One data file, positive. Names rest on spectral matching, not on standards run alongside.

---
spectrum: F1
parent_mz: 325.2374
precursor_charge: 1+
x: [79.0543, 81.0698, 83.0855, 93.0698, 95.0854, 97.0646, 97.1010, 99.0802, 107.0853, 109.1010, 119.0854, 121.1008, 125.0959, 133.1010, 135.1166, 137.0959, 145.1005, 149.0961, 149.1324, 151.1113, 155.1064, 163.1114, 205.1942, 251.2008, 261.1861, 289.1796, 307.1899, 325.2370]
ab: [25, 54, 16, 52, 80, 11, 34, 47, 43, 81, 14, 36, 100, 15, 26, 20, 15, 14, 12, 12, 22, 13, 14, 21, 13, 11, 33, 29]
assignment: ["C6H7+", "C6H9+", "C6H11+", "C7H9+", "C7H11+", "C6H9O+", "C7H13+", "C6H11O+", "C8H11+", "C8H13+", "C9H11+", "C9H13+", null, "C10H13+", "C10H15+", "C9H13O+", "C11H13+", "C10H13O+", "C11H17+", "C10H15O+", "C9H15O2+", "C11H15O+", "C15H25+", "C16H27O2+ (C3H6O2 lost)", null, null, null, "C19H33O4+ precursor"]
ID: The ion is C19H33O4+. Eluted at 5.3 min.

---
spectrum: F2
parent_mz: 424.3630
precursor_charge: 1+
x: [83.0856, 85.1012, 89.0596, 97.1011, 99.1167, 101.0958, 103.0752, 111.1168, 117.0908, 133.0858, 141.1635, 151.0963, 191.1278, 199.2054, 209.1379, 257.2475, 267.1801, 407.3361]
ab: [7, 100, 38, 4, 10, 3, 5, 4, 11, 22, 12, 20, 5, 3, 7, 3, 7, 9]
assignment: ["C6H11+", "C6H13+", null, "C7H13+", "C7H15+", null, "C5H11O2+", null, "C6H13O2+", null, "C10H21+", "C6H15O4+", "C9H19O4+", null, "C9H21O5+", null, "C12H27O6+", "C22H47O6+ (NH3 lost)"]
ID: Likely formula C22H46O6 ([M+NH4]+, ion C22H50NO6+). Eluted at 6.6 min.
Candidates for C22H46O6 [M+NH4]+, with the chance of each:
- 17% CCCCCCCCCCOCC(C)OCC(C)OCCOCCOCCO (in silico)
- 83% other

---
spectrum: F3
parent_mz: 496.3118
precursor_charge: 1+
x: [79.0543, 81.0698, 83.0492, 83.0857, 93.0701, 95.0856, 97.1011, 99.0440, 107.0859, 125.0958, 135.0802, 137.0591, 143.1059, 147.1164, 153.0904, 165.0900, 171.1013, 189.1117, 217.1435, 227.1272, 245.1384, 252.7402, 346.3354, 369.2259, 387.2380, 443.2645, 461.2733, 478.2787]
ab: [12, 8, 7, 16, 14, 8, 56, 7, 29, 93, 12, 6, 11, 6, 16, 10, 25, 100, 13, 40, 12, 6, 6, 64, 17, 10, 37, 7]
assignment: ["C6H7+", "C6H9+", "C5H7O+", "C6H11+", "C7H9+", "C7H11+", "C7H13+", "C5H7O2+", "C8H11+", null, null, "C8H9O2+", "C8H15O2+", "C11H15+", "C9H13O2+", "C10H13O2+", "C9H15O3+", "C9H17O4+", "C11H21O4+", "C12H19O4+", "C12H21O5+", null, null, "C20H33O6+", "C20H35O7+", "C23H39O8+ (2 H2O + NH3 lost)", "C23H41O9+ (H2O + NH3 lost)", null]
ID: Likely formula C23H42O10 ([M+NH4]+, ion C23H46NO10+). Eluted at 4.2 min.

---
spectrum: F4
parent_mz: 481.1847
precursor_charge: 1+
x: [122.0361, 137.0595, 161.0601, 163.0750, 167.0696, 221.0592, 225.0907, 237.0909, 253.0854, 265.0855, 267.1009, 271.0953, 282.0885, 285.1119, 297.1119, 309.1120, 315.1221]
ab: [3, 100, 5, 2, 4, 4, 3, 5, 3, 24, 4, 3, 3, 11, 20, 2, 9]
assignment: [null, "C8H9O2+", "C10H9O2+", null, null, null, null, "C16H13O2+", null, "C17H13O3+", null, null, null, "C17H17O4+", "C18H17O4+", null, "C18H19O5+"]
ID: Tentative composition C27H29O8+. Eluted at 2.6 min.

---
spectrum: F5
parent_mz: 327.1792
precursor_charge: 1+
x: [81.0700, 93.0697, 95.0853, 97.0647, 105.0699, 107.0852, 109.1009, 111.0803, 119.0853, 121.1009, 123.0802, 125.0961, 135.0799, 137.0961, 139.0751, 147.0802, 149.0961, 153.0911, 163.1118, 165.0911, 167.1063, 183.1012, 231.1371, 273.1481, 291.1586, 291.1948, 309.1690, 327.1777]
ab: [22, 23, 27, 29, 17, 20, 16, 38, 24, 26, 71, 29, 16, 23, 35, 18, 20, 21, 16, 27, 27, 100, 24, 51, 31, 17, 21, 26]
assignment: ["C6H9+", "C7H9+", "C7H11+", "C6H9O+", "C8H9+", "C8H11+", "C8H13+", "C7H11O+", "C9H11+", "C9H13+", "C8H11O+", null, null, "C9H13O+", "C8H11O2+", "C10H11O+", "C10H13O+", "C9H13O2+", "C11H15O+", "C10H13O2+", "C10H15O2+", "C10H15O3+", "C15H19O2+ (C2H8O4 lost)", "C17H21O3+ (3 H2O lost)", "C17H23O4+ (2 H2O lost)", null, "C17H25O5+ (H2O lost)", "C17H27O6+ precursor"]
ID: The ion is C17H27O6+. Eluted at 3.8 min.

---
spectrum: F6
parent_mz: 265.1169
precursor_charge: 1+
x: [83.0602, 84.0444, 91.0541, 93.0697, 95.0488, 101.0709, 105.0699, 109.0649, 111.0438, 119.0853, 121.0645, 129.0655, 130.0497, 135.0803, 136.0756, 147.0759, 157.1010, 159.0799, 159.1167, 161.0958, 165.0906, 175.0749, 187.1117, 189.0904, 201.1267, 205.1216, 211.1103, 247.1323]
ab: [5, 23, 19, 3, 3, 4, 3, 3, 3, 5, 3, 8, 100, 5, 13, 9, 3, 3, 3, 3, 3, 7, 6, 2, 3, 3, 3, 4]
assignment: ["C4H7N2+", "C4H6NO+", "C7H7+", null, null, "C4H9N2O+", null, null, null, null, null, "C5H9N2O2+", "C5H8NO3+", null, "C8H10NO+", "C5H11N2O3+", null, null, null, null, null, null, null, null, null, null, null, null]
ID: Formula C13H16N2O4, ion [M+H]+. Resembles Phenylacetylglutamine (C(CC(N)=O)C(NC(=O)Cc1ccccc1)C(=O)O) but not peak for peak; possibly an isomer. Eluted at 1.7 min.

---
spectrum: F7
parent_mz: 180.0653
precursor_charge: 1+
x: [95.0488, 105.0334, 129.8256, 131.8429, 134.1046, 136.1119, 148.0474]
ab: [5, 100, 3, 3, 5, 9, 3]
assignment: ["C6H7O+ (C3H3NO2 lost)", "C7H5O+ (C2H5NO2 lost)", null, null, null, null, null]
ID: The ion is C9H10NO3+. Likely class: Benzene and substituted derivatives. Eluted at 1.4 min.

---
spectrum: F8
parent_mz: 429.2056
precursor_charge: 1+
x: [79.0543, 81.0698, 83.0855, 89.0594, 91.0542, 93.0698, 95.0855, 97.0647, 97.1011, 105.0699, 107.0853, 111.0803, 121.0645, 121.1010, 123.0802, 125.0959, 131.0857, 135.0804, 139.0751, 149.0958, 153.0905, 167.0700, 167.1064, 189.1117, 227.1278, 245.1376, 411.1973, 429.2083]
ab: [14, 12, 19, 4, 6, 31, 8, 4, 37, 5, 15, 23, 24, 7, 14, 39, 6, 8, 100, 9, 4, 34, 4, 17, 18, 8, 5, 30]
assignment: ["C6H7+", "C6H9+", "C6H11+", null, "C7H7+", "C7H9+", "C7H11+", null, "C7H13+", "C8H9+", "C8H11+", "C7H11O+", "C8H9O+", "C9H13+", "C8H11O+", null, "C10H11+", null, "C8H11O2+", "C10H13O+", "C9H13O2+", "C9H11O3+", null, "C9H17O4+", "C12H19O4+", null, null, "C28H29O4+ precursor"]
ID: Formula only (level 4): ion C28H29O4+; adduct uncertain. Eluted at 3.8 min.

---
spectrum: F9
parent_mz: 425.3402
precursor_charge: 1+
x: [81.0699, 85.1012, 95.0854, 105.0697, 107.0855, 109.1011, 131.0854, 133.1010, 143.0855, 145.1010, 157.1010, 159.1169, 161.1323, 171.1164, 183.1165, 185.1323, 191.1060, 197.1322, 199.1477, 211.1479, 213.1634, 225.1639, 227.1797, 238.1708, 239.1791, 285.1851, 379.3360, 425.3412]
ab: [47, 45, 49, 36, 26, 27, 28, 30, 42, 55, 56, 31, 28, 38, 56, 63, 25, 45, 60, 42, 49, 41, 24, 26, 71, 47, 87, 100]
assignment: ["C6H9+", "C6H13+", "C7H11+", "C8H9+", "C8H11+", "C8H13+", "C10H11+", "C10H13+", "C11H11+", "C11H13+", "C12H13+", "C12H15+", "C12H17+", "C13H15+", "C14H15+", "C14H17+", "C12H15O2+", "C15H17+", "C15H19+", "C16H19+", "C16H21+", "C17H21+", "C17H23+", "C18H22+•", "C18H23+", "C19H25O2+", "C28H43+ (CH2O2 lost)", "C29H45O2+ precursor"]
ID: The ion is C29H45O2+. Eluted at 7.2 min.

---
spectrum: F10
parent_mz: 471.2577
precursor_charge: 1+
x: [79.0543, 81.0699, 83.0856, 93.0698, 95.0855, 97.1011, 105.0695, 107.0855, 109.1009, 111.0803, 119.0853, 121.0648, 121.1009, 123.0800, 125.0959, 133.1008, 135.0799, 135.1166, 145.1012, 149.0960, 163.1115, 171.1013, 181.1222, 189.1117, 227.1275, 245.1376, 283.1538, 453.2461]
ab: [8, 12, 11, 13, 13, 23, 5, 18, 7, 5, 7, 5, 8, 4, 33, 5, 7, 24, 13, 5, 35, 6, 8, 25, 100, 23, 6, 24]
assignment: ["C6H7+", "C6H9+", "C6H11+", "C7H9+", "C7H11+", "C7H13+", "C8H9+", "C8H11+", "C8H13+", "C7H11O+", "C9H11+", "C8H9O+", "C9H13+", "C8H11O+", null, "C10H13+", null, "C10H15+", "C11H13+", "C10H13O+", "C11H15O+", "C9H15O3+", "C11H17O2+", "C9H17O4+", "C12H19O4+", "C12H21O5+", "C15H23O5+", "C24H37O8+ (H2O lost)"]
ID: Tentative composition C24H39O9+. Eluted at 4.8 min.

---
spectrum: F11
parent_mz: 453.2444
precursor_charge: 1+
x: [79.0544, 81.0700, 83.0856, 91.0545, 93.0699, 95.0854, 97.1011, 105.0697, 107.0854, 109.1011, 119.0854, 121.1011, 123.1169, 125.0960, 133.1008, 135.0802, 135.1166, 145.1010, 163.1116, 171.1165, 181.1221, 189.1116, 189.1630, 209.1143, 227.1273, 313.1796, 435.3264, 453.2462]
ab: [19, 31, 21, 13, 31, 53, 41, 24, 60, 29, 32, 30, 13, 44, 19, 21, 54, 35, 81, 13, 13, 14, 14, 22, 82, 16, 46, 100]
assignment: ["C6H7+", "C6H9+", "C6H11+", "C7H7+", "C7H9+", "C7H11+", "C7H13+", "C8H9+", "C8H11+", "C8H13+", "C9H11+", "C9H13+", "C9H15+", null, "C10H13+", null, "C10H15+", "C11H13+", "C11H15O+", "C13H15+", "C11H17O2+", "C9H17O4+", "C14H21+", "C10H18NaO3+", "C12H19O4+", "C20H25O3+", null, "C22H38NaO8+ precursor"]
ID: The ion is C22H38NaO8+. This ion alone may not settle the call. Eluted at 4.7 min.

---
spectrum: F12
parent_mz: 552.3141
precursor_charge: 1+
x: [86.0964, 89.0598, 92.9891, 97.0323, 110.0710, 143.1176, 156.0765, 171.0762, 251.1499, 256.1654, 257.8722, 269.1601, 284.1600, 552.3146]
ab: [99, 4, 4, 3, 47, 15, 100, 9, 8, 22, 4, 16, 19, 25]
assignment: ["C5H12N+", null, null, null, "C5H8N3+", "C7H15N2O+", "C6H10N3O2+", "C7H11N2O3+", "C12H19N4O2+", "C12H22N3O3+", null, null, "C13H22N3O4+", "C25H42N7O7+ precursor"]
ID: The ion is C25H42N7O7+. Likely class: Polypeptides. Eluted at 2.8 min.

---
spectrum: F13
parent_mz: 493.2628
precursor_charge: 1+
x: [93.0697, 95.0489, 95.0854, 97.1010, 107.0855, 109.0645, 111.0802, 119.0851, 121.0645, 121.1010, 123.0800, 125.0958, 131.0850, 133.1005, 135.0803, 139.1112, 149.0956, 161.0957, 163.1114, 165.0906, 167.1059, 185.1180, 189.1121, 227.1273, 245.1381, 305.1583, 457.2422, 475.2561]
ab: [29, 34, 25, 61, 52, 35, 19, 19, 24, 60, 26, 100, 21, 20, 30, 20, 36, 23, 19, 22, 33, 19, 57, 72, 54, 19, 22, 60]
assignment: ["C7H9+", "C6H7O+", "C7H11+", "C7H13+", "C8H11+", "C7H9O+", "C7H11O+", "C9H11+", "C8H9O+", "C9H13+", "C8H11O+", null, "C10H11+", "C10H13+", null, "C9H15O+", "C10H13O+", "C11H13O+", "C11H15O+", "C10H13O2+", "C10H15O2+", "C10H17O3+", "C9H17O4+", "C12H19O4+", "C12H21O5+", "C14H25O7+", "C23H37O9+ (2 H2O lost)", null]
ID: Likely formula C23H40O11 ([M+H]+, ion C23H41O11+). Eluted at 3.9 min.

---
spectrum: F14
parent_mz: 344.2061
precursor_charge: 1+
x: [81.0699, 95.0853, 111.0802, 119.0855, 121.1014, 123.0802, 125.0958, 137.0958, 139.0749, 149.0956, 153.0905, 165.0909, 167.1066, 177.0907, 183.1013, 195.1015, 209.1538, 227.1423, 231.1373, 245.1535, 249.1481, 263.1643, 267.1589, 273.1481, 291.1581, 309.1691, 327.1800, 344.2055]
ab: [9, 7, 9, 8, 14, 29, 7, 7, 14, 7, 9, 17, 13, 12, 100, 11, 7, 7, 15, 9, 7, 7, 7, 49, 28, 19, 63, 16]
assignment: ["C6H9+", "C7H11+", "C7H11O+", "C9H11+", "C9H13+", "C8H11O+", null, "C9H13O+", "C8H11O2+", "C10H13O+", "C9H13O2+", "C10H13O2+", "C10H15O2+", "C11H13O2+", "C10H15O3+", "C11H15O3+", "C13H21O2+", "C16H19O+", "C15H19O2+", "C16H21O2+ (CH9NO4 lost)", "C15H21O3+ (C2H9NO3 lost)", "C16H23O3+ (CH7NO3 lost)", "C15H23O4+ (C2H7NO2 lost)", "C17H21O3+ (H9NO3 lost)", "C17H23O4+ (2 H2O + NH3 lost)", "C17H25O5+ (H2O + NH3 lost)", "C17H27O6+ (NH3 lost)", "C17H30NO6+ precursor"]
ID: The ion is C17H30NO6+. Eluted at 3.8 min.

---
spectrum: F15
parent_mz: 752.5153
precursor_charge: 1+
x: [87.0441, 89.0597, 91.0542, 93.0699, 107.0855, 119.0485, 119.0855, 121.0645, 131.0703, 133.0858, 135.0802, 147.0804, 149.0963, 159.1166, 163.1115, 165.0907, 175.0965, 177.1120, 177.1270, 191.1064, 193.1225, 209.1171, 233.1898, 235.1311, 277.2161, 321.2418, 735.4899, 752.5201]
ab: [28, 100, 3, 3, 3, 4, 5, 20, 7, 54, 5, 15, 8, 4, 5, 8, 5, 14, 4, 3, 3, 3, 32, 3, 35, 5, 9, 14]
assignment: ["C4H7O2+", "C4H9O2+", null, null, null, null, "C9H11+", "C8H9O+", "C6H11O3+", "C6H13O3+", null, "C10H11O+", "C10H13O+", null, "C11H15O+", "C10H13O2+", "C8H15O4+", "C8H17O4+", null, null, null, null, "C16H25O+", null, "C18H29O2+", "C20H33O3+", "C38H71O13+ (NH3 lost)", "C38H74NO13+ precursor"]
ID: Likely formula C38H70O13 ([M+NH4]+, ion C38H74NO13+). Eluted at 6.0 min.
Candidates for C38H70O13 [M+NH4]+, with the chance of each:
- 48% CC(C)(C)CC(C)(C)c1ccc(OCCOCCOCCOCCOCCOCCOCCOCCOCCOCCOCCOCCO)cc1
- 12% CCCCCCCCc1ccc(OCCOCCOCCOCCOCCOCCOCCOCCOCCOCCOCCOCCO)cc1
- 40% other

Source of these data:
Source given for the study: Homo sapiens
Instrument: Q Exactive
Setting: house
Material: surface swab
Extract: ethanol
Project: Homechem LCMS data
Tags: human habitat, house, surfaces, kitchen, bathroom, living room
